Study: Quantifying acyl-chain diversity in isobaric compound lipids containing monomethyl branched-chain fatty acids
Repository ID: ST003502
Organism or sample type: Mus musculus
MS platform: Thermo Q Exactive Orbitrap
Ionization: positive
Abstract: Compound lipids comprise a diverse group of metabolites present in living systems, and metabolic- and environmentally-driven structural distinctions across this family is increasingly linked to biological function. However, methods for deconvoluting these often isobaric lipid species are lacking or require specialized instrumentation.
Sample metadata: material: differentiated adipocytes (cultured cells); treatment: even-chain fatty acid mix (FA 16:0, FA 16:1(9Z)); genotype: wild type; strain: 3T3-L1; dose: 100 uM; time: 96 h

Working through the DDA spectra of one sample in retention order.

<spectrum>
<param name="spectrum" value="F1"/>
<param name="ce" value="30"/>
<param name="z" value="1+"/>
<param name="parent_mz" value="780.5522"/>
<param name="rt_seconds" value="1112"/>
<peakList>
  <p peak_mz="184.0727" relInt="999" assignment="C5H15NO4P+"/>
  <p peak_mz="86.0962" relInt="81" assignment="C5H12N+"/>
  <p peak_mz="124.9995" relInt="30"/>
  <p peak_mz="60.0807" relInt="17"/>
  <p peak_mz="146.9808" relInt="14"/>
  <p peak_mz="92.0111" relInt="13"/>
</peakList>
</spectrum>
Level 3: PC 36:5 | C44H78NO8P | [M+H]+.

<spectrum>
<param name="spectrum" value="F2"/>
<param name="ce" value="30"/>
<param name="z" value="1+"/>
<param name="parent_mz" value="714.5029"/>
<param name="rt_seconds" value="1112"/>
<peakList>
  <p peak_mz="146.9812" relInt="999" assignment="C2H5NaO4P+"/>
  <p peak_mz="531.4343" relInt="559"/>
  <p peak_mz="86.0961" relInt="360" assignment="C5H12N+"/>
  <p peak_mz="92.0103" relInt="276" assignment="C3H3NNaO+"/>
  <p peak_mz="509.4557" relInt="247" assignment="C32H61O4+"/>
  <p peak_mz="283.2614" relInt="125" assignment="C18H35O2+"/>
  <p peak_mz="603.3117" relInt="102"/>
  <p peak_mz="85.1009" relInt="90" assignment="C6H13+"/>
  <p peak_mz="355.8168" relInt="87"/>
  <p peak_mz="143.9844" relInt="87" assignment="C4H3NO3P+"/>
  <p peak_mz="66.0492" relInt="81"/>
  <p peak_mz="95.0583" relInt="79"/>
  <p peak_mz="91.8765" relInt="76"/>
  <p peak_mz="64.9482" relInt="69"/>
</peakList>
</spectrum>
Likely formula C37H74NO8P ([M+Na]+, ion C37H74NNaO8P+). Estimated probability 0.93.

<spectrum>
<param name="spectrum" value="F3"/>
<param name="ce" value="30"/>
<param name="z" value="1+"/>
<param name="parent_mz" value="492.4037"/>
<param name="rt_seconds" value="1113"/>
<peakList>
  <p peak_mz="102.1275" relInt="999"/>
  <p peak_mz="85.1009" relInt="100" assignment="C6H13+"/>
  <p peak_mz="149.0229" relInt="26"/>
  <p peak_mz="71.0852" relInt="26"/>
  <p peak_mz="60.0807" relInt="23"/>
  <p peak_mz="57.0699" relInt="19"/>
  <p peak_mz="92.0111" relInt="14"/>
</peakList>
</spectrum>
Ion formula probably C30H54NO4+. Estimated probability 0.81.

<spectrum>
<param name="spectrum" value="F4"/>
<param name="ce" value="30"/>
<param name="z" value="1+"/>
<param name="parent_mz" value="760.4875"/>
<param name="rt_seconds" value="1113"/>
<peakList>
  <p peak_mz="619.4668" relInt="999" assignment="C39H64NaO4+ (loss of C2H8NO4P)"/>
  <p peak_mz="120.9654" relInt="940"/>
  <p peak_mz="164.0074" relInt="813" assignment="C2H8NNaO4P+"/>
  <p peak_mz="184.0735" relInt="483"/>
  <p peak_mz="92.0089" relInt="410"/>
  <p peak_mz="311.2588" relInt="173" assignment="C22H33N+•"/>
  <p peak_mz="506.0087" relInt="166"/>
  <p peak_mz="72.9688" relInt="124"/>
  <p peak_mz="60.0248" relInt="117"/>
</peakList>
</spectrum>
Composition C41H72NNaO8P+; not identified further. Estimated probability 0.96.

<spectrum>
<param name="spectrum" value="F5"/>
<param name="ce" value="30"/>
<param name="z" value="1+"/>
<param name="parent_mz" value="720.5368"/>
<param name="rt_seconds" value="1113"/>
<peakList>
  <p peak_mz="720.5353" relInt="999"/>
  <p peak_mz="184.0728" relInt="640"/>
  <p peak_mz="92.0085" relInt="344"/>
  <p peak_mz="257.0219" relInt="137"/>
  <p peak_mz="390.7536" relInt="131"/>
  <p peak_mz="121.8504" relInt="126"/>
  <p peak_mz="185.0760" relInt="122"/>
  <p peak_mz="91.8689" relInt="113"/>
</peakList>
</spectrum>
No annotation.

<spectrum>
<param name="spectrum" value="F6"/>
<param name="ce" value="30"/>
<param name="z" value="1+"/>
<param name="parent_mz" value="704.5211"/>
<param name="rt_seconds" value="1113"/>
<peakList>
  <p peak_mz="184.0733" relInt="999" assignment="C5H15NO4P+"/>
  <p peak_mz="86.0961" relInt="86" assignment="C5H12N+"/>
  <p peak_mz="124.9995" relInt="46" assignment="C2H6O4P+"/>
  <p peak_mz="60.0807" relInt="32"/>
  <p peak_mz="185.0752" relInt="29"/>
  <p peak_mz="257.0710" relInt="29"/>
  <p peak_mz="392.4524" relInt="27"/>
  <p peak_mz="102.1275" relInt="26"/>
  <p peak_mz="179.1476" relInt="23"/>
  <p peak_mz="236.9265" relInt="23"/>
</peakList>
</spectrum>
Level 3: PC 30:1 | C38H74NO8P | [M+H]+. Only the total of carbons and double bonds is known.

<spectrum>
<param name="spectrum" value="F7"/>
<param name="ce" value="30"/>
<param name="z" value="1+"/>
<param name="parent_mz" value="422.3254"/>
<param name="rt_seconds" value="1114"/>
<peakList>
  <p peak_mz="149.0228" relInt="999" assignment="C8H5O3+"/>
  <p peak_mz="167.0336" relInt="130" assignment="C8H7O4+"/>
  <p peak_mz="71.0854" relInt="108" assignment="C5H11+"/>
  <p peak_mz="57.0700" relInt="83" assignment="C4H9+"/>
  <p peak_mz="92.0069" relInt="79"/>
  <p peak_mz="92.0127" relInt="70"/>
  <p peak_mz="103.8752" relInt="35"/>
  <p peak_mz="379.0875" relInt="35"/>
  <p peak_mz="251.7846" relInt="34"/>
  <p peak_mz="149.1738" relInt="33"/>
  <p peak_mz="66.9089" relInt="30"/>
  <p peak_mz="56.9031" relInt="30"/>
</peakList>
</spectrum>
Likely formula C25H40O4 ([M+NH4]+, ion C25H44NO4+). Estimated probability 0.92.

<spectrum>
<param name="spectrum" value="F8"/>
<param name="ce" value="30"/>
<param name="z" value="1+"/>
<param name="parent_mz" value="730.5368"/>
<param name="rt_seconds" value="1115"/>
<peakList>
  <p peak_mz="184.0734" relInt="999" assignment="C5H15NO4P+"/>
  <p peak_mz="86.0961" relInt="75" assignment="C5H12N+"/>
  <p peak_mz="124.9996" relInt="28"/>
  <p peak_mz="60.0807" relInt="16"/>
</peakList>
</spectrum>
Composition C40H77NO8P+; not identified further. Estimated probability 1.00.

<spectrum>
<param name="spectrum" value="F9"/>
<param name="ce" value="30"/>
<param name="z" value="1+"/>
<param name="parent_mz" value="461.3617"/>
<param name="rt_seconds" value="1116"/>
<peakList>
  <p peak_mz="85.1009" relInt="999" assignment="C6H13+"/>
  <p peak_mz="149.0224" relInt="939" assignment="C8H5O3+"/>
  <p peak_mz="57.0700" relInt="932" assignment="C4H9+"/>
  <p peak_mz="71.0854" relInt="720" assignment="C5H11+"/>
  <p peak_mz="92.0102" relInt="704"/>
  <p peak_mz="296.3057" relInt="176"/>
  <p peak_mz="152.9683" relInt="162"/>
  <p peak_mz="365.2944" relInt="156"/>
  <p peak_mz="180.9789" relInt="151"/>
</peakList>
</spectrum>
Composition C29H49O4+; not identified further. Estimated probability 1.00.

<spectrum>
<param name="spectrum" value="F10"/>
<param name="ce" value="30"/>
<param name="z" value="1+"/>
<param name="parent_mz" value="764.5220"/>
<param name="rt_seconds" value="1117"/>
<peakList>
  <p peak_mz="184.0729" relInt="999" assignment="C5H15NO4P+"/>
  <p peak_mz="623.5024" relInt="634" assignment="C41H67O4+ (loss of C2H8NO4P)"/>
  <p peak_mz="92.0103" relInt="450"/>
  <p peak_mz="102.1275" relInt="435" assignment="C6H16N+"/>
  <p peak_mz="81.0697" relInt="197" assignment="C6H9+"/>
  <p peak_mz="93.0698" relInt="192" assignment="C7H9+"/>
  <p peak_mz="67.0538" relInt="169" assignment="C5H7+"/>
  <p peak_mz="121.1010" relInt="161" assignment="C9H13+"/>
  <p peak_mz="494.9534" relInt="145"/>
  <p peak_mz="590.4537" relInt="141" assignment="C32H65NO6P+ (loss of C11H10O2)"/>
  <p peak_mz="620.3618" relInt="139"/>
  <p peak_mz="213.2338" relInt="134"/>
  <p peak_mz="464.5053" relInt="130"/>
  <p peak_mz="95.0852" relInt="126" assignment="C7H11+"/>
</peakList>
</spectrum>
Composition C43H75NO8P+; not identified further. Estimated probability 0.99.

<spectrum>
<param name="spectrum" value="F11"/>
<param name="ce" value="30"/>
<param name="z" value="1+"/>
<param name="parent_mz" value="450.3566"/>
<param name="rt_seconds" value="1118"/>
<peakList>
  <p peak_mz="60.0808" relInt="999" assignment="C3H10N+"/>
  <p peak_mz="149.0228" relInt="95" assignment="C8H5O3+"/>
  <p peak_mz="92.0098" relInt="30"/>
  <p peak_mz="283.2928" relInt="18"/>
  <p peak_mz="167.0346" relInt="18"/>
  <p peak_mz="88.1120" relInt="17"/>
  <p peak_mz="445.0028" relInt="15"/>
  <p peak_mz="66.0251" relInt="12"/>
</peakList>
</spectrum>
Composition C27H48NO4+; not identified further. Estimated probability 0.97.

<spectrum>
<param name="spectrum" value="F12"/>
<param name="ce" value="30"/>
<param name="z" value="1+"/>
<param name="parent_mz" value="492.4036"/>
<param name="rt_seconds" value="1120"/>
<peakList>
  <p peak_mz="102.1275" relInt="999"/>
  <p peak_mz="85.1010" relInt="87" assignment="C6H13+"/>
  <p peak_mz="92.0083" relInt="33"/>
  <p peak_mz="60.0807" relInt="26"/>
  <p peak_mz="149.0228" relInt="22"/>
  <p peak_mz="71.0854" relInt="18"/>
  <p peak_mz="57.0699" relInt="17"/>
</peakList>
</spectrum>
Ion formula probably C30H54NO4+. Estimated probability 0.81.
